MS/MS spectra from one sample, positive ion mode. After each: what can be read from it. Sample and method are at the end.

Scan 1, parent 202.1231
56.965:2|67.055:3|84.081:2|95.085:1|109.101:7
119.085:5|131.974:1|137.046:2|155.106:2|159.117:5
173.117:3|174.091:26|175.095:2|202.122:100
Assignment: Composition C13H16NO+; not identified further. Estimated probability 0.97. It comes off at 2.5 min.
Peak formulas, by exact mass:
  m/z 67.055 C5H7+
  m/z 84.081 C5H10N+
  m/z 109.101 C8H13+ (loss of C5H3NO)
  m/z 119.085 C9H11+ (loss of C4H5NO)
  m/z 159.117 C12H15+ (loss of HNCO)
  m/z 174.091 C11H12NO+ (loss of C2H4)
  m/z 202.122 C13H16NO+ (precursor)

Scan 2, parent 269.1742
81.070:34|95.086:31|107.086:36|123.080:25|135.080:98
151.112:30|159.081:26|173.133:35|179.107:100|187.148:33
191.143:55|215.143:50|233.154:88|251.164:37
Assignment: Composition C15H25O4+; not identified further. Estimated probability 1.00. It comes off at 2.4 min.
Peak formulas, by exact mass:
  m/z 81.070 C6H9+
  m/z 95.086 C7H11+
  m/z 107.086 C8H11+
  m/z 123.080 C8H11O+
  m/z 135.080 C9H11O+
  m/z 151.112 C10H15O+
  m/z 173.133 C13H17+ (loss of C2H8O4)
  m/z 179.107 C11H15O2+ (loss of C4H10O2)
  m/z 187.148 C14H19+ (loss of CH6O4)
  m/z 191.143 C13H19O+ (loss of C2H6O3)
  m/z 215.143 C15H19O+ (loss of 3 H2O)
  m/z 233.154 C15H21O2+ (loss of 2 H2O)
  m/z 251.164 C15H23O3+ (loss of H2O)

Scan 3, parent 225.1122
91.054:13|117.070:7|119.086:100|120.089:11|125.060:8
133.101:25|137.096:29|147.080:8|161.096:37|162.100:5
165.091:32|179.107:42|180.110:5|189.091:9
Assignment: Composition C12H17O4+; not identified further. Estimated probability 1.00. It comes off at 2.2 min.
Peak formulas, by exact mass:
  m/z 91.054 C7H7+
  m/z 117.070 C9H9+
  m/z 119.086 C9H11+
  m/z 125.060 C7H9O2+
  m/z 133.101 C10H13+ (loss of C2H4O4)
  m/z 137.096 C9H13O+ (loss of C3H4O3)
  m/z 147.080 C10H11O+ (loss of C2H6O3)
  m/z 161.096 C11H13O+ (loss of CH2O2 + H2O)
  m/z 165.091 C10H13O2+ (loss of C2H4O2)
  m/z 179.107 C11H15O2+ (loss of CH2O2)
  m/z 189.091 C12H13O2+ (loss of 2 H2O)

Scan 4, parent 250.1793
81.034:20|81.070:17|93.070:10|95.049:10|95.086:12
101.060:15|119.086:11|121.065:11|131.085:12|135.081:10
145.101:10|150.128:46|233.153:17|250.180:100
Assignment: Ion formula probably C15H24NO2+. Estimated probability 0.70. It comes off at 2.6 min.
Peak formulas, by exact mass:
  m/z 81.034 C5H5O+
  m/z 81.070 C6H9+
  m/z 93.070 C7H9+
  m/z 95.049 C6H7O+
  m/z 95.086 C7H11+
  m/z 101.060 C5H9O2+
  m/z 119.086 C9H11+
  m/z 121.065 C8H9O+
  m/z 131.085 C10H11+
  m/z 135.081 C9H11O+
  m/z 145.101 C11H13+
  m/z 150.128 C10H16N+
  m/z 233.153 C15H21O2+ (loss of NH3)
  m/z 250.180 C15H24NO2+ (precursor)

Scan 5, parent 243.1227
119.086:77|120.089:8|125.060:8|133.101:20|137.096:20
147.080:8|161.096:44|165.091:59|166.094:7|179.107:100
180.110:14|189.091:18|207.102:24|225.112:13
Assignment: Composition C12H19O5+; not identified further. Estimated probability 1.00. It comes off at 2.2 min.
Peak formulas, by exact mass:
  m/z 119.086 C9H11+
  m/z 125.060 C7H9O2+
  m/z 133.101 C10H13+
  m/z 137.096 C9H13O+
  m/z 147.080 C10H11O+ (loss of C2H8O4)
  m/z 161.096 C11H13O+ (loss of CH6O4)
  m/z 165.091 C10H13O2+ (loss of C2H6O3)
  m/z 179.107 C11H15O2+ (loss of CH2O2 + H2O)
  m/z 189.091 C12H13O2+ (loss of 3 H2O)
  m/z 207.102 C12H15O3+ (loss of 2 H2O)
  m/z 225.112 C12H17O4+ (loss of H2O)

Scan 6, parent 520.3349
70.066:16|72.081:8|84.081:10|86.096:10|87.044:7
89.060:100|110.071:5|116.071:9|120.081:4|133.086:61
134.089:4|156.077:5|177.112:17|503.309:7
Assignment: Composition C22H50NO12+; not identified further. Class: Organooxygen compounds. Estimated probability 0.98. It comes off at 2.4 min.
Peak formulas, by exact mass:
  m/z 87.044 C4H7O2+
  m/z 89.060 C4H9O2+
  m/z 133.086 C6H13O3+
  m/z 177.112 C8H17O4+
  m/z 503.309 C22H47O12+ (loss of NH3)

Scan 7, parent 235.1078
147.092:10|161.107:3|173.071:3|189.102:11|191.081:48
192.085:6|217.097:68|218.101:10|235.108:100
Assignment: Composition C12H15N2O3+; not identified further. Estimated probability 1.00. It comes off at 2.4 min.
Peak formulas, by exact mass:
  m/z 147.092 C9H11N2+ (loss of C3H4O3)
  m/z 161.107 C10H13N2+ (loss of C2H2O3)
  m/z 173.071 C10H9N2O+ (loss of C2H6O2)
  m/z 189.102 C11H13N2O+ (loss of CH2O2)
  m/z 191.081 C10H11N2O2+ (loss of C2H4O)
  m/z 217.097 C12H13N2O2+ (loss of H2O)
  m/z 235.108 C12H15N2O3+ (precursor)

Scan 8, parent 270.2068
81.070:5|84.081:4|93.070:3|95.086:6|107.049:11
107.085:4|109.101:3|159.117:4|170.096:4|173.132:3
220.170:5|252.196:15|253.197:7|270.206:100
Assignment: Composition C15H28NO3+; not identified further. Estimated probability 1.00. It comes off at 2.4 min.
Peak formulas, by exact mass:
  m/z 81.070 C6H9+
  m/z 84.081 C5H10N+
  m/z 93.070 C7H9+
  m/z 95.086 C7H11+
  m/z 107.049 C7H7O+
  m/z 107.085 C8H11+
  m/z 109.101 C8H13+
  m/z 159.117 C12H15+
  m/z 173.132 C13H17+ (loss of C2H11NO3)
  m/z 220.170 C14H22NO+ (loss of CH6O2)
  m/z 252.196 C15H26NO2+ (loss of H2O)
  m/z 270.206 C15H28NO3+ (precursor)

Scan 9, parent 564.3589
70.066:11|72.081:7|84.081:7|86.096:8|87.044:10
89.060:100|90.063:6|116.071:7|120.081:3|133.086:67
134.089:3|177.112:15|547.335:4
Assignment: Composition C24H54NO13+; not identified further. Class: Organooxygen compounds. Estimated probability 1.00. It comes off at 2.4 min.
Peak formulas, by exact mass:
  m/z 87.044 C4H7O2+
  m/z 89.060 C4H9O2+
  m/z 133.086 C6H13O3+
  m/z 177.112 C8H17O4+

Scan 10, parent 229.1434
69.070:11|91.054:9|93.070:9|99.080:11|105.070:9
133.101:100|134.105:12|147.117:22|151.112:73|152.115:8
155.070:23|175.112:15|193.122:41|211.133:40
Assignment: Ion C12H21O4+, likely [M+H]+ of C12H20O4; structure open. Estimated probability 0.94. It comes off at 2.3 min.
Ranked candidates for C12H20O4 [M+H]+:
  11-hydroxy-9,10-dihydrojasmonic acid, CC(O)CCCC1C(=O)CCC1CC(=O)O 0.09
  12-hydroxy-9,10-dihydrojasmonic acid, O=C(O)CC1CCC(=O)C1CCCCCO 0.06
  CCC(O)CCC1C(=O)CCC1CC(=O)O (in silico) 0.03
  other 0.82
Peak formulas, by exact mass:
  m/z 69.070 C5H9+
  m/z 91.054 C7H7+
  m/z 93.070 C7H9+
  m/z 99.080 C6H11O+
  m/z 105.070 C8H9+
  m/z 133.101 C10H13+ (loss of C2H8O4)
  m/z 147.117 C11H15+ (loss of CH6O4)
  m/z 151.112 C10H15O+ (loss of C2H6O3)
  m/z 155.070 C8H11O3+ (loss of C4H10O)
  m/z 175.112 C12H15O+ (loss of 3 H2O)
  m/z 193.122 C12H17O2+ (loss of 2 H2O)
  m/z 211.133 C12H19O3+ (loss of H2O)

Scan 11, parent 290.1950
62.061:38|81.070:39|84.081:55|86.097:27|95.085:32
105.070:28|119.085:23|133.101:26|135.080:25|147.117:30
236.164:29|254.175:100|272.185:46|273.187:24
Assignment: Ion C14H28NO5+, likely [M+H]+ of C14H27NO5; structure open. Estimated probability 0.93. It comes off at 2.5 min.
Peak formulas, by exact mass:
  m/z 62.061 C2H8NO+
  m/z 81.070 C6H9+
  m/z 84.081 C5H10N+
  m/z 86.097 C5H12N+
  m/z 95.085 C7H11+
  m/z 105.070 C8H9+
  m/z 119.085 C9H11+
  m/z 133.101 C10H13+
  m/z 135.080 C9H11O+
  m/z 147.117 C11H15+
  m/z 236.164 C14H22NO2+ (loss of 3 H2O)
  m/z 254.175 C14H24NO3+ (loss of 2 H2O)
  m/z 272.185 C14H26NO4+ (loss of H2O)

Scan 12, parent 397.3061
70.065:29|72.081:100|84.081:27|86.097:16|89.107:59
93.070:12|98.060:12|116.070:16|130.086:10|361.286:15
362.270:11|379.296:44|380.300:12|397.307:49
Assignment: Ion C22H41N2O4+, likely [M+H]+ of C22H40N2O4; structure open. Estimated probability 0.86. It comes off at 2.5 min.
Peak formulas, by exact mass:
  m/z 70.065 C4H8N+
  m/z 72.081 C4H10N+
  m/z 84.081 C5H10N+
  m/z 86.097 C5H12N+
  m/z 89.107 C4H13N2+
  m/z 93.070 C7H9+
  m/z 98.060 C5H8NO+
  m/z 116.070 C5H10NO2+
  m/z 130.086 C6H12NO2+
  m/z 361.286 C22H37N2O2+ (loss of 2 H2O)
  m/z 362.270 C22H36NO3+ (loss of H2O + NH3)
  m/z 379.296 C22H39N2O3+ (loss of H2O)
  m/z 397.307 C22H41N2O4+ (precursor)

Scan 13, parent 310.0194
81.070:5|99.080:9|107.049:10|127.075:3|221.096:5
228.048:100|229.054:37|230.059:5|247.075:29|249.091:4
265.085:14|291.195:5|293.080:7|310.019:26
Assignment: Unassigned. It comes off at 2.6 min.

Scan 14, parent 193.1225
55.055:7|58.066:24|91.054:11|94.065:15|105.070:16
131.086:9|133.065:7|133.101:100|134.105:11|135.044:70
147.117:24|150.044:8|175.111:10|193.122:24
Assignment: Composition C12H17O2+; not identified further. Estimated probability 1.00. It comes off at 2.3 min.
Ranked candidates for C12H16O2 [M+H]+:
  CC(=O)OC1CC2CC1C1CC=CC21 0.11
  C=C(C)C1C=CC2(C)OC(=O)CC2C1 0.06
  other 0.83
Peak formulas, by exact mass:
  m/z 55.055 C4H7+
  m/z 91.054 C7H7+
  m/z 105.070 C8H9+ (loss of C4H8O2)
  m/z 131.086 C10H11+ (loss of C2H6O2)
  m/z 133.065 C9H9O+ (loss of C3H8O)
  m/z 133.101 C10H13+ (loss of C2H4O2)
  m/z 135.044 C8H7O2+ (loss of C4H10)
  m/z 147.117 C11H15+ (loss of CH2O2)
  m/z 175.111 C12H15O+ (loss of H2O)
  m/z 193.122 C12H17O2+ (precursor)

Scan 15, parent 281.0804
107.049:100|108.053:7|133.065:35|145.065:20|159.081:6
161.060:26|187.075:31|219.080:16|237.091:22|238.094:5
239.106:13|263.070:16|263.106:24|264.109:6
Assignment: Composition C17H13O4+; not identified further. Estimated probability 0.99. It comes off at 2.7 min.
Peak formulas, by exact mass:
  m/z 107.049 C7H7O+
  m/z 133.065 C9H9O+
  m/z 145.065 C10H9O+
  m/z 161.060 C10H9O2+
  m/z 219.080 C16H11O+ (loss of CH2O3)
  m/z 237.091 C16H13O2+ (loss of CO2)
  m/z 263.070 C17H11O3+ (loss of H2O)

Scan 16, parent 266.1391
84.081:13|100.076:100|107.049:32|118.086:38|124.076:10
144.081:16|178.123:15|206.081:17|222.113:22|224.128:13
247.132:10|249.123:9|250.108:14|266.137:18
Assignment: Composition C14H20NO4+; not identified further. Estimated probability 0.99. It comes off at 2.4 min.
Peak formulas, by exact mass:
  m/z 84.081 C5H10N+
  m/z 100.076 C5H10NO+
  m/z 107.049 C7H7O+
  m/z 118.086 C5H12NO2+
  m/z 124.076 C7H10NO+
  m/z 144.081 C10H10N+
  m/z 178.123 C11H16NO+ (loss of C3H4O3)
  m/z 206.081 C11H12NO3+ (loss of C3H8O)
  m/z 222.113 C12H16NO3+ (loss of C2H4O)
  m/z 224.128 C12H18NO3+ (loss of C2H2O)
  m/z 250.108 C13H16NO4+ (loss of CH4)
  m/z 266.137 C14H20NO4+ (precursor)

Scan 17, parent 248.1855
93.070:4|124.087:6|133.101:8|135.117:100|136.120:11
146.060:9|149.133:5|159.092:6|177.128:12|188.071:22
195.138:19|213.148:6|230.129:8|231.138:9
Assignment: Ion C12H26NO4+, likely [M+NH4]+ of C12H22O4; structure open. Estimated probability 0.96. It comes off at 2.2 min.
Peak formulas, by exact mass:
  m/z 93.070 C7H9+
  m/z 133.101 C10H13+
  m/z 135.117 C10H15+
  m/z 149.133 C11H17+ (loss of CH9NO4)
  m/z 177.128 C12H17O+ (loss of H9NO3)
  m/z 195.138 C12H19O2+ (loss of 2 H2O + NH3)
  m/z 213.148 C12H21O3+ (loss of H2O + NH3)

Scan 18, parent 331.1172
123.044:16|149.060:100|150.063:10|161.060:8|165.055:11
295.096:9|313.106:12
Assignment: Ion C18H19O6+, likely [M+H]+ of C18H18O6; structure open. Class: Furanoid lignans. Estimated probability 0.99. It comes off at 2.5 min.
Ranked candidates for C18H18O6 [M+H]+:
  3,4-bis[(3,4-dihydroxyphenyl)methyl]oxolan-2-one, O=C1OCC(Cc2ccc(O)c(O)c2)C1Cc1ccc(O)c(O)c1 0.13
  O=C1OCC(Cc2cc(O)cc(O)c2)C1Cc1cc(O)cc(O)c1 (in silico) 0.06
  other 0.81
Peak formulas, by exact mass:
  m/z 123.044 C7H7O2+
  m/z 149.060 C9H9O2+
  m/z 161.060 C10H9O2+
  m/z 165.055 C9H9O3+
  m/z 295.096 C18H15O4+ (loss of 2 H2O)
  m/z 313.106 C18H17O5+ (loss of H2O)

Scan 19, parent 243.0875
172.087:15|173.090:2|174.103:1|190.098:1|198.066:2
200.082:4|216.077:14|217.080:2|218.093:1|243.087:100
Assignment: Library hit: lumichrome; C12H10N4O2; [M+H]+; Cc1cc2nc3nc(O)nc(O)c3nc2cc1C. It comes off at 2.7 min.
Peak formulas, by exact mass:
  m/z 172.087 C10H10N3+ (loss of C2HNO2)
  m/z 198.066 C11H8N3O+ (loss of CH3NO)
  m/z 200.082 C11H10N3O+ (loss of HNCO)
  m/z 216.077 C11H10N3O2+ (loss of HCN)
  m/z 243.087 C12H11N4O2+ (precursor)

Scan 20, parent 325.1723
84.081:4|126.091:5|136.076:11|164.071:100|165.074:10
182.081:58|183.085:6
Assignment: Unassigned. It comes off at 2.6 min.

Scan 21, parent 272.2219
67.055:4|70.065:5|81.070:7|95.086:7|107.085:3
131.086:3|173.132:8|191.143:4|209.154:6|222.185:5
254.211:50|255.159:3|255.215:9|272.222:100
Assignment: Ion C15H30NO3+, likely [M+H]+ of C15H29NO3; structure open. Estimated probability 0.97. It comes off at 2.7 min.
Ranked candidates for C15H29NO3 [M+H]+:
  COC(=O)CCCCCCCC1CCC(O)C(C)N1 0.40
  other 0.60
Peak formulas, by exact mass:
  m/z 67.055 C5H7+
  m/z 70.065 C4H8N+
  m/z 81.070 C6H9+
  m/z 95.086 C7H11+
  m/z 107.085 C8H11+
  m/z 131.086 C10H11+
  m/z 173.132 C13H17+ (loss of C2H13NO3)
  m/z 191.143 C13H19O+ (loss of C2H11NO2)
  m/z 209.154 C13H21O2+ (loss of C2H9NO)
  m/z 222.185 C14H24NO+ (loss of CH6O2)
  m/z 254.211 C15H28NO2+ (loss of H2O)
  m/z 272.222 C15H30NO3+ (precursor)

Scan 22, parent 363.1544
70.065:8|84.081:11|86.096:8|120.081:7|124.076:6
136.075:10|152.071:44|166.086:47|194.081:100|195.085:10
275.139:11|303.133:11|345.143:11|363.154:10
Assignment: Ion formula probably C18H23N2O6+. Estimated probability 0.50. It comes off at 2.4 min.
Peak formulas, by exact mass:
  m/z 70.065 C4H8N+
  m/z 84.081 C5H10N+
  m/z 86.096 C5H12N+
  m/z 120.081 C8H10N+
  m/z 124.076 C7H10NO+
  m/z 136.075 C8H10NO+
  m/z 152.071 C8H10NO2+
  m/z 166.086 C9H12NO2+
  m/z 194.081 C10H12NO3+
  m/z 275.139 C15H19N2O3+ (loss of C3H4O3)
  m/z 303.133 C16H19N2O4+ (loss of C2H4O2)
  m/z 345.143 C18H21N2O5+ (loss of H2O)
  m/z 363.154 C18H23N2O6+ (precursor)

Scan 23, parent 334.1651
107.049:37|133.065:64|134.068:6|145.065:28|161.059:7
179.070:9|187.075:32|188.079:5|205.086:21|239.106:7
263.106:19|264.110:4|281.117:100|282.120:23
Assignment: Ion C18H24NO5+, likely [M+NH4]+ of C18H20O5; structure open. Estimated probability 0.96. It comes off at 2.7 min.
Peak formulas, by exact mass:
  m/z 107.049 C7H7O+
  m/z 133.065 C9H9O+
  m/z 145.065 C10H9O+
  m/z 161.059 C10H9O2+
  m/z 179.070 C10H11O3+
  m/z 187.075 C12H11O2+
  m/z 205.086 C12H13O3+
  m/z 239.106 C16H15O2+ (loss of C2H9NO3)
  m/z 263.106 C18H15O2+ (loss of H9NO3)
  m/z 281.117 C18H17O3+ (loss of 2 H2O + NH3)

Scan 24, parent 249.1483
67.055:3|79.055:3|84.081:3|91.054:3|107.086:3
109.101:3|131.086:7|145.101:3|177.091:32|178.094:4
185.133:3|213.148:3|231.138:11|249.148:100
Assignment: Precursor ion composition C15H21O3+; no structure assigned. It comes off at 2.6 min.
Peak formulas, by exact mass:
  m/z 67.055 C5H7+
  m/z 79.055 C6H7+
  m/z 91.054 C7H7+
  m/z 107.086 C8H11+
  m/z 109.101 C8H13+
  m/z 131.086 C10H11+
  m/z 145.101 C11H13+
  m/z 177.091 C11H13O2+ (loss of C4H8O)
  m/z 185.133 C14H17+ (loss of CH2O2 + H2O)
  m/z 231.138 C15H19O2+ (loss of H2O)
  m/z 249.148 C15H21O3+ (precursor)

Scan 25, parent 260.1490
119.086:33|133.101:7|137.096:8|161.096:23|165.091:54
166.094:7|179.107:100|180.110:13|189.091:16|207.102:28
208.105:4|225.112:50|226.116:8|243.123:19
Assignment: Ion C12H22NO5+, likely [M+NH4]+ of C12H18O5; structure open. Estimated probability 0.98. It comes off at 2.3 min.
Peak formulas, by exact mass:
  m/z 119.086 C9H11+
  m/z 133.101 C10H13+
  m/z 137.096 C9H13O+
  m/z 161.096 C11H13O+ (loss of CH9NO4)
  m/z 165.091 C10H13O2+ (loss of C2H9NO3)
  m/z 179.107 C11H15O2+ (loss of CH7NO3)
  m/z 189.091 C12H13O2+ (loss of H9NO3)
  m/z 207.102 C12H15O3+ (loss of 2 H2O + NH3)
  m/z 225.112 C12H17O4+ (loss of H2O + NH3)
  m/z 243.123 C12H19O5+ (loss of NH3)

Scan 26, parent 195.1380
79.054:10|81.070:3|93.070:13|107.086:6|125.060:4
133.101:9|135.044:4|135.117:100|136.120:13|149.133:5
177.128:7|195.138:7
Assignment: Composition C12H19O2+; not identified further. Estimated probability 1.00. It comes off at 2.2 min.
Peak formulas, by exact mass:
  m/z 79.054 C6H7+
  m/z 93.070 C7H9+
  m/z 107.086 C8H11+ (loss of C4H8O2)
  m/z 125.060 C7H9O2+ (loss of C5H10)
  m/z 133.101 C10H13+ (loss of C2H6O2)
  m/z 135.117 C10H15+ (loss of C2H4O2)
  m/z 149.133 C11H17+ (loss of CH2O2)
  m/z 177.128 C12H17O+ (loss of H2O)
  m/z 195.138 C12H19O2+ (precursor)

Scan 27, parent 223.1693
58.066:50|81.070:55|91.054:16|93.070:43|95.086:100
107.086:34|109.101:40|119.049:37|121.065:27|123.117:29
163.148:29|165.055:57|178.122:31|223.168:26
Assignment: Composition C14H23O2+; not identified further. Estimated probability 0.99. It comes off at 2.5 min.
Ranked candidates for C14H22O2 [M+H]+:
  14-methyl-1-oxacyclotetradeca-3,5-dien-2-one, CC1CCCCCCCC=CC=CC(=O)O1 0.05
  13-ethyl-1-oxacyclotrideca-6,9-dien-2-one, CCC1CCC=CCC=CCCCC(=O)O1 0.04
  other 0.91
Peak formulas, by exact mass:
  m/z 81.070 C6H9+
  m/z 91.054 C7H7+
  m/z 93.070 C7H9+
  m/z 95.086 C7H11+
  m/z 107.086 C8H11+
  m/z 109.101 C8H13+
  m/z 119.049 C8H7O+
  m/z 121.065 C8H9O+
  m/z 123.117 C9H15+
  m/z 163.148 C12H19+ (loss of C2H4O2)
  m/z 223.168 C14H23O2+ (precursor)

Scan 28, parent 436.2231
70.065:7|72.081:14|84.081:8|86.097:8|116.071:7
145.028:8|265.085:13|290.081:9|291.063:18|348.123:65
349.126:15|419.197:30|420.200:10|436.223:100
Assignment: Ion C25H30N3O4+, likely [M+H]+ of C25H29N3O4; structure open. Estimated probability 0.95. It comes off at 2.5 min.
Ranked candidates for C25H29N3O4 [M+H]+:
  Cadabicine, O=C1C=Cc2ccc(O)c(c2)Oc2ccc(cc2)C=CC(=O)NCCCNCCCCN1 0.28
  O=C1C=Cc2ccc(cc2)Oc2cc(ccc2O)C=CC(=O)NCCCNCCCCN1 (in silico) 0.08
  other 0.64
Peak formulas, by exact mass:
  m/z 70.065 C4H8N+
  m/z 72.081 C4H10N+
  m/z 84.081 C5H10N+
  m/z 86.097 C5H12N+
  m/z 116.071 C5H10NO2+
  m/z 145.028 C9H5O2+
  m/z 290.081 C18H12NO3+
  m/z 291.063 C16H9N3O3+•
  m/z 348.123 C21H18NO4+ (loss of C4H12N2)
  m/z 419.197 C25H27N2O4+ (loss of NH3)
  m/z 436.223 C25H30N3O4+ (precursor)

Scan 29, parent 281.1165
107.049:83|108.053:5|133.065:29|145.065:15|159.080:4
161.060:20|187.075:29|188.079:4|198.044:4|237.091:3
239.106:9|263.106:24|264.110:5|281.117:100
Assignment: Composition C18H17O3+; not identified further. Estimated probability 1.00. May be an in-source fragment of scan 23. It comes off at 2.7 min.
Peak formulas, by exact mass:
  m/z 107.049 C7H7O+
  m/z 133.065 C9H9O+
  m/z 145.065 C10H9O+
  m/z 159.080 C11H11O+
  m/z 161.060 C10H9O2+
  m/z 187.075 C12H11O2+ (loss of C6H6O)
  m/z 239.106 C16H15O2+ (loss of C2H2O)
  m/z 263.106 C18H15O2+ (loss of H2O)
  m/z 281.117 C18H17O3+ (precursor)

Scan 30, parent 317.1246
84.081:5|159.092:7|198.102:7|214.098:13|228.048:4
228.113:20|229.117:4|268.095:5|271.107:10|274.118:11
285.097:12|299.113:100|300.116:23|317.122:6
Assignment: Ion C15H17N4O4+, likely [M+H]+ of C15H16N4O4; structure open. Class: Pteridines and derivatives. Estimated probability 0.93. It comes off at 2.5 min.
Peak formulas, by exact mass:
  m/z 84.081 C5H10N+
  m/z 159.092 C10H11N2+
  m/z 198.102 C12H12N3+
  m/z 214.098 C12H12N3O+
  m/z 228.113 C13H14N3O+ (loss of C2H3NO3)
  m/z 274.118 C14H16N3O3+ (loss of HNCO)
  m/z 285.097 C14H13N4O3+ (loss of CH4O)
  m/z 299.113 C15H15N4O3+ (loss of H2O)
  m/z 317.122 C15H17N4O4+ (precursor)

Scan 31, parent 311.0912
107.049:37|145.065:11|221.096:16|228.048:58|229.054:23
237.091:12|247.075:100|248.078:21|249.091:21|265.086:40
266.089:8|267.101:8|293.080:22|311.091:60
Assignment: Composition C18H15O5+; not identified further. Estimated probability 0.99. It comes off at 2.7 min.
Peak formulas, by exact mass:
  m/z 107.049 C7H7O+
  m/z 145.065 C10H9O+
  m/z 221.096 C16H13O+ (loss of C2H2O4)
  m/z 237.091 C16H13O2+ (loss of C2H2O3)
  m/z 247.075 C17H11O2+ (loss of CH2O2 + H2O)
  m/z 249.091 C17H13O2+ (loss of CH2O3)
  m/z 265.086 C17H13O3+ (loss of CH2O2)
  m/z 267.101 C17H15O3+ (loss of CO2)
  m/z 293.080 C18H13O4+ (loss of H2O)
  m/z 311.091 C18H15O5+ (precursor)

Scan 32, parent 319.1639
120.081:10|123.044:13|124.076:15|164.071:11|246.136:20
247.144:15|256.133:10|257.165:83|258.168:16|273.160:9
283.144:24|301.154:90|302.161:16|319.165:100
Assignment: Ion C17H23N2O4+, likely [M+H]+ of C17H22N2O4; structure open. Estimated probability 0.91. It comes off at 2.6 min.
Peak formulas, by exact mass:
  m/z 120.081 C8H10N+
  m/z 123.044 C7H7O2+
  m/z 124.076 C7H10NO+
  m/z 164.071 C9H10NO2+
  m/z 246.136 C14H18N2O2+•
  m/z 247.144 C14H19N2O2+ (loss of C3H4O2)
  m/z 256.133 C16H18NO2+ (loss of CH5NO2)
  m/z 257.165 C16H21N2O+ (loss of CH2O3)
  m/z 273.160 C16H21N2O2+ (loss of CH2O2)
  m/z 283.144 C17H19N2O2+ (loss of 2 H2O)
  m/z 301.154 C17H21N2O3+ (loss of H2O)
  m/z 302.161 C17H22N2O3+•
  m/z 319.165 C17H23N2O4+ (precursor)

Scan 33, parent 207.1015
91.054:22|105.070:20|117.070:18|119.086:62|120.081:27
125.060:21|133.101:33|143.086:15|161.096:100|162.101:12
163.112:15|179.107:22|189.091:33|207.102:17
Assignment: Level 4: C12H15O3+. It comes off at 2.3 min.
Peak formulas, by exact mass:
  m/z 91.054 C7H7+
  m/z 105.070 C8H9+
  m/z 117.070 C9H9+ (loss of C3H6O3)
  m/z 119.086 C9H11+ (loss of C3H4O3)
  m/z 125.060 C7H9O2+ (loss of C5H6O)
  m/z 133.101 C10H13+ (loss of C2H2O3)
  m/z 143.086 C11H11+ (loss of CH2O2 + H2O)
  m/z 161.096 C11H13O+ (loss of CH2O2)
  m/z 163.112 C11H15O+ (loss of CO2)
  m/z 179.107 C11H15O2+ (loss of CO)
  m/z 189.091 C12H13O2+ (loss of H2O)
  m/z 207.102 C12H15O3+ (precursor)

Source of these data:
Organism: Mus musculus
MS platform: Q Exactive
Preparation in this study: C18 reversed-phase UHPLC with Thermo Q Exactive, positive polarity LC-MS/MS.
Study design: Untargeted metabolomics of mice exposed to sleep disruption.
Run details: strain: C57BL/6N; treatment: sleep disruption (group not specified); method: C18 reversed-phase UHPLC, positive mode, Q Exactive
Project: ONR MouseStudy
MassIVE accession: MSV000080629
